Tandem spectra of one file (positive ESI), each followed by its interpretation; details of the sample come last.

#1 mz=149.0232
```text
'65.039': 3 C5H5+ loss of C3O3
'81.070': 2
'93.034': 4 C6H5O+ loss of C2O2
'95.049': 2
'105.034': 40 C7H5O+ loss of CO2
'111.044': 2
'121.029': 20 C7H5O2+ loss of CO
'121.037': 3
'121.967': 2
'134.083': 3
'149.023': 100 C8H5O3+ (precursor)
```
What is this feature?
Composition C8H5O3+; not identified further. Possibly formed in the source. RT = 29.4 min

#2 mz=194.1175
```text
'58.066': 17 C3H8N+ loss of C8H8O2
'72.053': 6
'75.872': 10
'93.070': 7 C7H9+ loss of C4H7NO2
'133.926': 9
'135.044': 65 C8H7O2+ loss of C3H9N
'149.060': 30 C9H9O2+ loss of C2H7N
'188.925': 31
'194.117': 100 C11H16NO2+ (precursor)
```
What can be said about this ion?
Composition C11H16NO2+; not identified further. RT = 29.4 min.
Structure candidates for C11H15NO2 [M+H]+, most likely first: 0.41 3,4-Methylenedioxy-N-methylamphetamine (MDMA), CNC(C)Cc1ccc2c(c1)OCO2 | 0.07 1,3-Benzodioxolylbutanamine, CCC(N)Cc1ccc2c(c1)OCO2 | 0.06 Lobivine, CN(C)CCc1ccc2c(c1)OCO2 | 0.04 3,4-Methylenedioxyphentermine, CC(C)(N)Cc1ccc2c(c1)OCO2 | 0.42 something else

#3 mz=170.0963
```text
'71.984': 2
'92.050': 11 C6H6N+ loss of C6H6
'93.058': 11 C6H7N+•
'133.158': 2
'170.096': 100 C12H12N+ (precursor)
```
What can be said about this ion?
Composition C12H12N+; not identified further. Likely class: Benzene and substituted derivatives. RT = 29.4 min

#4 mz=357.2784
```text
'52.901': 6
'67.055': 12 C5H7+
'73.945': 8
'81.071': 18 C6H9+
'83.086': 8 C6H11+
'95.086': 22 C7H11+
'109.102': 9 C8H13+
'121.101': 13 C9H13+
'124.929': 8
'135.117': 17 C10H15+
'147.117': 9 C11H15+
'149.133': 12 C11H17+
'161.133': 15 C12H17+ loss of C12H20O2
'195.139': 10 C12H19O2+ loss of C12H18
'215.179': 14
'247.169': 12
'261.185': 10 C17H25O2+ loss of C7H12
'304.275': 10
'349.815': 9
'357.278': 100 C24H37O2+ (precursor)
```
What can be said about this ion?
Composition C24H37O2+; not identified further. Likely class: Steroids and steroid derivatives. RT = 29.5 min

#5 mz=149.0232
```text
'65.039': 4 C5H5+ loss of C3O3
'75.892': 2
'92.013': 3
'93.070': 3
'105.034': 24 C7H5O+ loss of CO2
'106.847': 2
'121.029': 17 C7H5O2+ loss of CO
'121.966': 2
'134.084': 3
'149.023': 100 C8H5O3+ (precursor)
```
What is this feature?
Composition C8H5O3+; not identified further. Possibly formed in the source. RT = 29.6 min

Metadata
Mass spectrometer: Q Exactive
Method: iterative inclusion list acquisition
Material: sewage sludge
Data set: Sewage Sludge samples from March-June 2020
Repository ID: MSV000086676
